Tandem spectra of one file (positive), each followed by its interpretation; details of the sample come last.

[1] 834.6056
337.254:6[C24H33O+] 355.263:75[C24H35O2+] 373.274:100[C24H37O3+] 391.286:13[C24H39O4+] 426.322:58[C24H44NO5+] 781.561:5[C48H77O8+ (2 H2O + NH3 lost)] 799.573:17[C48H79O9+ (H2O + NH3 lost)] 817.582:51[C48H81O10+ (NH3 lost)] 834.611:13[C48H84NO10+ (precursor)]
-> Composition C48H84NO10+; not identified further. (p = 0.95). Observed at 6.1 min.

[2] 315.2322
67.056:10[C5H7+] 81.071:15[C6H9+] 97.065:73[C6H9O+] 109.066:70[C7H9O+] 117.067:11 119.085:11[C9H11+] 123.082:16[C8H11O+] 159.115:16 161.134:9[C12H17+] 163.110:11 201.163:10[C15H21+] 209.138:12 239.189:10 255.213:14[C19H27+ (C2H4O2 lost)] 279.218:32 281.045:11 297.221:14[C21H29O+ (H2O lost)] 315.231:100[C21H31O2+ (precursor)]
-> Composition C21H31O2+; not identified further. Likely class: Steroids and steroid derivatives. (p = 0.99). Observed at 6.1 min.
Ranked candidates for C21H30O2 [M+H]+: CCC12CCC3C(CCC4=CC(=O)CCC43C)C1C=CCC2O (0.07); CC12CCC(=O)C=C1CCC1C2CCC2(C)C1CCC21CC1O (0.06); CCC12OC1CC1C3CCC4=CC(=O)CCC4(C)C3CCC12C (0.03); Progesterone, CC(=O)C1CCC2C3CC=C4CC(=O)CCC4(C)C3CCC12C (0.03); other (0.81)

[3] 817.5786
337.254:6[C24H33O+] 355.264:100[C24H35O2+] 373.275:84[C24H37O3+] 391.284:5[C24H39O4+] 781.564:6[C48H77O8+ (2 H2O lost)] 799.575:17[C48H79O9+ (H2O lost)] 817.583:33[C48H81O10+ (precursor)]
-> Best ion formula, uncertain: C48H81O10+. (p = 0.72) May be an in-source fragment of scan 1. Observed at 6.1 min.

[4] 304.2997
58.068:12 91.056:73[C7H7+] 212.238:56[C14H30N+ (C7H8 lost)] 304.302:100[C21H38N+ (precursor)]
-> Benzododecinium, CCCCCCCCCCCC[N+](C)(C)Cc1ccccc1 or a close isomer (C21H38N, [M]+). Likely class: Benzene and substituted derivatives. (p = 0.96). Observed at 6.5 min.
Ranked candidates for C21H38N [M]+: Benzododecinium, CCCCCCCCCCCC[N+](C)(C)Cc1ccccc1 (0.96); other (0.04)

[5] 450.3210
133.103:5[C10H13+] 145.100:4[C11H13+] 159.118:5[C12H15+] 201.163:5 211.149:7[C16H19+] 213.162:4 215.179:9[C16H23+] 225.169:4 229.159:6[C16H21O+] 243.171:5 243.212:5[C18H27+] 297.242:6[C18H33O3+] 321.258:18[C24H33+] 339.271:25[C24H35O+] 414.302:100[C26H40NO3+ (2 H2O lost)] 414.995:5 432.314:6[C26H42NO4+ (H2O lost)]
-> Glycoursodeoxycholic acid, CC(CCC(=O)NCC(=O)O)C1CCC2C3C(O)CC4CC(O)CCC4(C)C3CCC12C or a close isomer (C26H43NO5, [M+H]+). Likely class: Steroids and steroid derivatives. (p = 0.95). Observed at 6.3 min.
Ranked candidates for C26H43NO5 [M+H]+: glycodeoxycholic acid, CC(CCC(=O)NCC(=O)O)C1CCC2C3CCC4CC(O)CCC4(C)C3CC(O)C12C (0.30); Glycoursodeoxycholic acid, CC(CCC(=O)NCC(=O)O)C1CCC2C3C(O)CC4CC(O)CCC4(C)C3CCC12C (0.11); other (0.59)

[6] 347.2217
85.066:15[C5H9O+] 157.102:6[C12H13+] 169.101:6[C13H13+] 183.116:7[C14H15+] 185.133:6[C14H17+] 195.116:6 209.133:7 229.160:7[C16H21O+] 241.159:8[C17H21O+] 251.180:7[C19H23+ (C2H8O4 lost)] 267.175:9[C19H23O+ (C2H8O3 lost)] 269.190:34[C19H25O+ (C2H6O3 lost)] 283.205:6[C20H27O+ (CH2O2 + H2O lost)] 287.201:11[C19H27O2+ (C2H4O2 lost)] 293.192:7[C21H25O+ (3 H2O lost)] 311.201:16[C21H27O2+ (2 H2O lost)] 329.212:11[C21H29O3+ (H2O lost)] 347.223:100[C21H31O4+ (precursor)]
-> Likely formula C21H30O4 ([M+H]+, ion C21H31O4+). Likely class: Steroids and steroid derivatives. (p = 0.92). Observed at 6.0 min.
Ranked candidates for C21H30O4 [M+H]+: CC(=O)C1(O)CCC2C3C(=O)CC4CC(=O)CCC4(C)C3CCC21C (0.18); 6beta,11alpha-Dihydroxyprogesterone, CC(=O)C1CCC2C3CC(O)C4=CC(=O)CCC4(C)C3C(O)CC12C (0.16); 17alpha-hydroxy-5alpha-pregnan-3,11,20-trione, CC(=O)C1(O)CCC2C3CCC4CC(=O)CCC4(C)C3C(=O)CC21C (0.13); CC(=O)C1CCC2C3=CC(=O)C4CC(O)C(O)CC4(C)C3CCC12C (0.05); other (0.48)

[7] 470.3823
145.099:4 147.116:8 159.115:9 173.132:4[C13H17+] 175.149:4[C13H19+] 213.164:9[C16H21+] 227.177:5 245.188:5 253.190:5 255.212:7[C19H27+] 271.203:7 273.221:6 363.299:10 381.315:100[C27H41O+ (H11NO4 lost)] 381.893:5 399.326:68[C27H43O2+ (H9NO3 lost)] 417.338:48[C27H45O3+ (2 H2O + NH3 lost)] 453.362:5[C27H49O5+ (NH3 lost)]
-> Likely formula C27H48O5 ([M+NH4]+, ion C27H52NO5+). Likely class: Steroids and steroid derivatives. (p = 0.95). Observed at 6.3 min.
Ranked candidates for C27H48O5 [M+NH4]+: 5beta-Bufol, CC(CCCC(C)(O)CO)C1CCC2C3C(O)CC4CC(O)CCC4(C)C3CC(O)C12C (0.14); 5b-Cholestane-3a,7a,12a,24,25-pentol, CC(CCC(O)C(C)(C)O)C1CCC2C3C(O)CC4CC(O)CCC4(C)C3CC(O)C12C (0.08); 5b-Cholestane-3a,7a,12a,23R,25-pentol, CC(CC(O)CC(C)(C)O)C1CCC2C3C(O)CC4CC(O)CCC4(C)C3CC(O)C12C (0.05); 5beta-cholestane-3alpha,7alpha,12alpha,24,26-pentol, CC(CO)C(O)CCC(C)C1CCC2C3C(O)CC4CC(O)CCC4(C)C3CC(O)C12C (0.04); other (0.69)

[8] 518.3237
86.097:6[C5H12N+] 104.107:14[C5H14NO+] 124.999:7[C2H6O4P+] 184.074:95[C5H15NO4P+] 258.115:4[C15H16NO3+] 500.309:12 518.326:100[C26H49NO7P+ (precursor)]
-> Lipid: LPC 18:3 (C26H48NO7P, [M+H]+). Observed at 6.1 min.

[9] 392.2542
57.073:17 149.024:8[C8H5O3+] 207.113:22[C11H15N2O2+] 224.139:21[C11H18N3O2+] 290.188:6[C16H24N3O2+] 308.198:100[C16H26N3O3+ (C5H8O lost)] 356.267:5 374.244:100[C21H32N3O3+ (H2O lost)] 392.255:61[C21H34N3O4+ (precursor)]
-> Likely formula C21H33N3O4 ([M+H]+, ion C21H34N3O4+). Likely class: Benzene and substituted derivatives. (p = 0.95). Observed at 6.2 min.
Ranked candidates for C21H33N3O4 [M+H]+: CC(C)(C)C(=O)Nc1cc(NC(=O)C(C)(C)C)c(O)c(NC(=O)C(C)(C)C)c1 (in silico) (0.04); CC(C)CC(=O)Nc1cc(NC(=O)CC(C)C)c(O)c(NC(=O)CC(C)C)c1 (in silico) (0.04); CCCCC(=O)Nc1cc(NC(=O)CCCC)c(O)c(NC(=O)CCCC)c1 (in silico) (0.03); other (0.89)

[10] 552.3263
86.099:6 104.108:21[C5H14NO+] 125.001:6[C2H6O4P+] 166.061:5 184.073:100[C5H15NO4P+] 434.240:6 436.243:7 446.225:10 464.242:38[C21H39NO8P+ (C5H12O lost)] 500.304:10[C22H47NO9P+ (C4H4 lost)] 516.308:11[C26H47NO7P+ (2 H2O lost)] 518.325:48 534.316:44
-> Likely formula C26H50NO9P ([M+H]+, ion C26H51NO9P+). Likely class: Glycerophospholipids. (p = 0.91). Observed at 6.2 min.

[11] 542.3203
86.098:6[C5H12N+] 104.108:20[C5H14NO+] 125.000:6[C2H6O4P+] 184.074:80[C5H15NO4P+] 524.312:21[C28H47NO6P+ (H2O lost)] 542.327:100[C28H49NO7P+ (precursor)]
-> Fragments are those of a lysophosphatidylcholine. Mass fits LPC 20:5, C28H48NO7P, as [M+H]+. Double-bond position and branching are not determined. Observed at 6.4 min.

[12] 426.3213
145.102:6[C11H13+] 159.117:7[C12H15+] 185.133:5[C14H17+] 199.148:7[C15H19+] 209.132:4[C16H17+] 213.164:10[C16H21+] 227.178:5 239.180:5 245.154:8 254.204:4 319.243:9 337.253:12[C24H33O+ (H11NO4 lost)] 355.263:100[C24H35O2+ (H9NO3 lost)] 373.274:35[C24H37O3+ (2 H2O + NH3 lost)] 426.321:6[C24H44NO5+ (precursor)]
-> [M+NH4]+ of cholic acid (C24H40O5); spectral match. CC(CCC(=O)O)C1CCC2C3C(O)CC4CC(O)CCC4(C)C3CC(O)C12C Stereochemistry is not determined. Class: Lipids and lipid-like molecules > Steroids and steroid derivatives. Observed at 6.0 min.

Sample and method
Species: Homo sapiens
Acquired on: Q-Tof Premier
Study design: Serum metabolomics of human samples analysed by LC-MS on a Q-Tof Premier.
This injection: material: serum; method: Q-Tof Premier
Data set: serum metabolomics
